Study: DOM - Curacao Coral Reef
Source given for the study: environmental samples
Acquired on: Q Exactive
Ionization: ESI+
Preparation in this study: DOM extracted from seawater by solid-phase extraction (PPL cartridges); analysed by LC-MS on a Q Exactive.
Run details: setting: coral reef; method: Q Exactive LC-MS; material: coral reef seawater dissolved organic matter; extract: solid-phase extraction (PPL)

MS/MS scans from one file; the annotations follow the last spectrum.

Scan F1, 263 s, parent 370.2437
strong (>30%): 115.0754 [C6H11O2+]
medium (5-30%): 89.0597 [C4H9O2+] 133.0861 [C6H13O3+] 159.1017 [C8H15O3+]
weak (<5%): 88.0216
Scan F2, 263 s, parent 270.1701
strong (>30%): 133.1012 [C10H13+] 157.1012 [C12H13+] 175.1117 [C12H15O+ (C2H9NO3 lost)] 203.1065 [C13H15O2+ (CH9NO2 lost)] 207.1379 [C13H19O2+ (CH5NO2 lost)] 221.1173 [C13H17O3+ (CH7NO lost)] 247.0264
medium (5-30%): 137.0596 [C8H9O2+] 161.0961 [C11H13O+] 238.1438 [C13H20NO3+ (CH4O lost)]
Scan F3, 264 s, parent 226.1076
strong (>30%): 180.1017 [C10H14NO2+ (CH2O2 lost)] 208.0967 [C11H14NO3+ (H2O lost)]
medium (5-30%): 87.0441 [C4H7O2+] 112.0756 [C6H10NO+] 138.0548 [C7H8NO2+ (C4H8O2 lost)] 166.0861 [C9H12NO2+ (C2H4O2 lost)] 191.1065 209.1171 226.1063 [C11H16NO4+ (precursor)]
weak (<5%): 208.1318
Scan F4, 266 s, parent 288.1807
strong (>30%): 137.0597 [C8H9O2+] 179.1067 [C11H15O2+] 189.0909 [C12H13O2+ (C2H13NO3 lost)] 207.1018 [C12H15O3+ (C2H11NO2 lost)] 207.1378 [C13H19O2+ (CH7NO3 lost)] 225.1123 [C12H17O4+ (C2H9NO lost)] 235.0972 235.1326 [C14H19O3+ (2 H2O + NH3 lost)] 243.1223 [C12H19O5+ (C2H7N lost)] 253.1070
Scan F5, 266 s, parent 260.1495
strong (>30%): 161.0961 [C11H13O+ (CH9NO4 lost)] 179.1066 [C11H15O2+ (CH7NO3 lost)] 207.1016 [C12H15O3+ (2 H2O + NH3 lost)] 225.1122 [C12H17O4+ (H2O + NH3 lost)] 243.1228 [C12H19O5+ (NH3 lost)]
medium (5-30%): 107.0855 [C8H11+] 119.0855 [C9H11+] 147.0804 [C10H11O+] 165.0910 [C10H13O2+ (C2H9NO3 lost)] 189.0910 [C12H13O2+ (H9NO3 lost)]
Scan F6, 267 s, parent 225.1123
strong (>30%): 119.0856 [C9H11+] 147.0804 [C10H11O+ (C2H6O3 lost)] 161.0962 [C11H13O+ (CH2O2 + H2O lost)] 165.0911 [C10H13O2+ (C2H4O2 lost)] 179.1066 [C11H15O2+ (CH2O2 lost)] 189.0910 [C12H13O2+ (2 H2O lost)] 207.1016 [C12H15O3+ (H2O lost)] 225.1122 [C12H17O4+ (precursor)]
medium (5-30%): 111.0441 [C6H7O2+] 143.0856 [C11H11+ (CH6O4 lost)]
Scan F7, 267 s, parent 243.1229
strong (>30%): 161.0961 [C11H13O+ (CH6O4 lost)] 179.1067 [C11H15O2+ (CH2O2 + H2O lost)] 189.0911 [C12H13O2+ (3 H2O lost)] 207.1019 [C12H15O3+ (2 H2O lost)] 207.1377 225.1120 [C12H17O4+ (H2O lost)]
medium (5-30%): 119.0856 [C9H11+] 147.0804 [C10H11O+ (C2H8O4 lost)] 165.0911 [C10H13O2+ (C2H6O3 lost)] 225.1317
Scan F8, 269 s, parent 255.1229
strong (>30%): 173.0960 [C12H13O+ (CH6O4 lost)] 191.1065 [C12H15O2+ (CH2O2 + H2O lost)] 219.1016 [C13H15O3+ (2 H2O lost)] 237.1120 [C13H17O4+ (H2O lost)]
medium (5-30%): 109.0648 [C7H9O+] 137.0597 [C8H9O2+] 137.0960 [C9H13O+] 201.0910 [C13H13O2+ (3 H2O lost)] 209.1173 [C12H17O3+ (CH2O2 lost)] 255.1210 [C13H19O5+ (precursor)]
Scan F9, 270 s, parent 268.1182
strong (>30%): 111.0440 [C6H7O2+] 112.0756 [C6H10NO+] 117.0910 [C6H13O2+] 222.1125 [C12H16NO3+ (CH2O2 lost)] 250.1074 [C13H16NO4+ (H2O lost)]
medium (5-30%): 129.0546 [C6H9O3+] 175.1329 190.0860 [C11H12NO2+ (C2H6O3 lost)] 204.1017 [C12H14NO2+ (CH2O2 + H2O lost)] 251.1853
Scan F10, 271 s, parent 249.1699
strong (>30%): 115.0754 [C6H11O2+]
medium (5-30%): 75.0443 [C3H7O2+] 97.0648 [C6H9O+] 117.0910 [C6H13O2+] 133.0859 [C6H13O3+] 157.0496
weak (<5%): 133.0495 [C5H9O4+] 196.1048
Scan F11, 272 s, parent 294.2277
strong (>30%): 115.0753 [C6H11O2+]
medium (5-30%): 75.0443 [C3H7O2+] 97.0648 [C6H9O+] 117.0909 [C6H13O2+] 173.1172 203.1065 231.1592 [C12H23O4+ (C2H9NO lost)] 249.1694 [C12H25O5+ (C2H7N lost)]
weak (<5%): 133.0857 [C6H13O3+] 277.1050
Scan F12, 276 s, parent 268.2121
strong (>30%): 117.0910 [C6H13O2+] 251.1854 [C12H27O5+ (NH3 lost)]
medium (5-30%): 135.1015 [C6H15O3+] 175.1329 [C9H19O3+ (C3H11NO2 lost)]
weak (<5%): 99.0805 [C6H11O+] 193.1434 [C9H21O4+ (C3H9NO lost)]
Scan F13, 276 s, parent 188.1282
strong (>30%): 83.0857 [C6H11+] 86.0965 [C5H12N+] 111.0805 [C7H11O+ (C2H7NO2 lost)] 128.1069 [C7H14NO+ (C2H4O2 lost)] 139.0753 [C8H11O2+ (CH7NO lost)] 156.1020 [C8H14NO2+ (CH4O lost)] 174.1125 [C8H16NO3+ (CH2 lost)]
medium (5-30%): 138.0913 [C8H12NO+ (CH6O2 lost)] 157.0859 [C8H13O3+ (CH5N lost)] 170.1174 [C9H16NO2+ (H2O lost)]
Scan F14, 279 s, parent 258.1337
strong (>30%): 97.0648 [C6H9O+] 125.0597 [C7H9O2+] 177.0910 [C11H13O2+ (CH7NO3 lost)]
medium (5-30%): 109.0648 [C7H9O+] 159.0805 [C11H11O+ (CH9NO4 lost)] 163.0753 [C10H11O2+ (C2H9NO3 lost)] 189.0910 205.0859 [C12H13O3+ (2 H2O + NH3 lost)] 225.1122 258.1321 [C12H20NO5+ (precursor)]
Scan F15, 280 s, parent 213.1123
strong (>30%): 149.0961 [C10H13O+ (CH2O2 + H2O lost)] 177.0909 [C11H13O2+ (2 H2O lost)]
medium (5-30%): 95.0491 [C6H7O+] 107.0855 [C8H11+] 131.0855 [C10H11+ (CH6O4 lost)] 153.0909 [C9H13O2+ (C2H4O2 lost)] 159.0804 [C11H11O+ (3 H2O lost)] 167.1066 [C10H15O2+ (CH2O2 lost)] 195.1015 [C11H15O3+ (H2O lost)] 213.1120 [C11H17O4+ (precursor)]
Scan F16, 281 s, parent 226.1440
strong (>30%): 111.0440 [C6H7O2+] 135.1166 [C10H15+ (C2H5NO3 lost)] 153.1272 [C10H17O+ (C2H3NO2 lost)] 163.1116 [C11H15O+ (CH5NO2 lost)] 181.1221 [C11H17O2+ (CH3NO lost)] 191.1064 [C12H15O2+ (H2O + NH3 lost)]
medium (5-30%): 83.0492 [C5H7O+] 111.0803 [C7H11O+] 209.1170 [C12H17O3+ (NH3 lost)] 226.1437 [C12H20NO3+ (precursor)]
Scan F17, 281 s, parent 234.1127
strong (>30%): 198.0912 [C13H12NO+ (2 H2O lost)] 216.1020 [C13H14NO2+ (H2O lost)]
medium (5-30%): 132.0443 [C8H6NO+] 160.1120 [C11H14N+ (C2H2O3 lost)] 188.1069 [C12H14NO+ (CH2O2 lost)] 216.1740 234.1124 [C13H16NO3+ (precursor)]
weak (<5%): 174.1277 217.1069
Scan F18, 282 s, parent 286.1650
strong (>30%): 177.0909 [C11H13O2+] 191.1065 [C12H15O2+ (C2H9NO3 lost)] 219.1016 [C13H15O3+ (CH9NO2 lost)] 236.1281 [C13H18NO3+ (CH6O2 lost)]
medium (5-30%): 173.0960 [C12H13O+] 175.0753 [C11H11O2+] 194.1175 [C11H16NO2+ (C3H8O3 lost)] 237.1120 [C13H17O4+ (CH7NO lost)] 251.1277 [C14H19O4+ (H2O + NH3 lost)] 268.1542 [C14H22NO4+ (H2O lost)]
Scan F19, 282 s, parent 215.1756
strong (>30%): 198.1488 [C11H20NO2+ (NH3 lost)]
medium (5-30%): 81.0700 [C6H9+] 114.0914 [C6H12NO+] 135.1167 [C10H15+ (CH8N2O2 lost)] 152.1433 [C10H18N+ (CH5NO2 lost)] 153.1273 [C10H17O+ (CH6N2O lost)] 170.1538 [C10H20NO+ (CH3NO lost)] 180.1384 [C11H18NO+ (H2O + NH3 lost)] 215.1743 [C11H23N2O2+ (precursor)]
weak (<5%): 93.0699 [C7H9+]
Scan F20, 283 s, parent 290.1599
strong (>30%): 195.1015 [C11H15O3+ (C2H9NO3 lost)] 237.1121 [C13H17O4+ (2 H2O + NH3 lost)]
medium (5-30%): 163.1117 [C11H15O+] 177.0909 [C11H13O2+] 191.1066 [C12H15O2+ (CH9NO4 lost)] 209.1171 [C12H17O3+ (CH7NO3 lost)] 219.1016 [C13H15O3+ (H9NO3 lost)] 255.1226 [C13H19O5+ (H2O + NH3 lost)]
weak (<5%): 173.0960 [C12H13O+]

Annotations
F1 (370.2437): Ion C16H36NO8+, likely [M+NH4]+ of C16H32O8; structure open.
F2 (270.1701): The ion is C14H24NO4+.
F3 (226.1076): Ion C11H16NO4+, likely [M+H]+ of C11H15NO4; structure open.
Candidates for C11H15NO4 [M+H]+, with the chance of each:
  17% O=C(O)CCCN=CC1=C(O)CCCC1=O
  83% not listed
F4 (288.1807): Ion C14H26NO5+, likely [M+NH4]+ of C14H22O5; structure open.
F5 (260.1495): Ion C12H22NO5+, likely [M+NH4]+ of C12H18O5; structure open.
F6 (225.1123): The ion is C12H17O4+. Co-elutes with F4, which gives this ion as a fragment: possibly formed in the source.
F7 (243.1229): The ion is C12H19O5+. Possibly an in-source product of F4.
F8 (255.1229): The ion is C13H19O5+.
F9 (268.1182): The ion is C13H18NO5+.
F10 (249.1699): Ion C12H25O5+, likely [M+H]+ of C12H24O5; structure open.
F11 (294.2277): Ion C14H32NO5+, likely [M+NH4]+ of C14H28O5; structure open.
F12 (268.2121): Ion C12H30NO5+, likely [M+NH4]+ of C12H26O5; structure open. Class: Organooxygen compounds.
Candidates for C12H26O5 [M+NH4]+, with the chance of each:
  22% 3-[3-[3-(3-hydroxypropoxy)propoxy]propoxy]propan-1-ol, OCCCOCCCOCCCOCCCO
  10% CC(O)COCC(C)OC(C)COCC(C)O
  3% CC(O)COC(C)COCC(C)OCC(C)O
  65% not listed
F13 (188.1282): The ion is C9H18NO3+. Class: Fatty Acyls.
F14 (258.1337): The ion is C12H20NO5+.
F15 (213.1123): Ion C11H17O4+, likely [M+H]+ of C11H16O4; structure open.
F16 (226.1440): The ion is C12H20NO3+.
F17 (234.1127): Ion C13H16NO3+, likely [M+H]+ of C13H15NO3; structure open.
Candidates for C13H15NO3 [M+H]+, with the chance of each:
  10% O=C(O)CCCCC1C(O)=Nc2ccccc21 (in silico)
  90% not listed
F18 (286.1650): The ion is C14H24NO5+.
F19 (215.1756): Ion C11H23N2O2+, likely [M+H]+ of C11H22N2O2; structure open.
F20 (290.1599): Ion C13H24NO6+, likely [M+NH4]+ of C13H20O6; structure open.
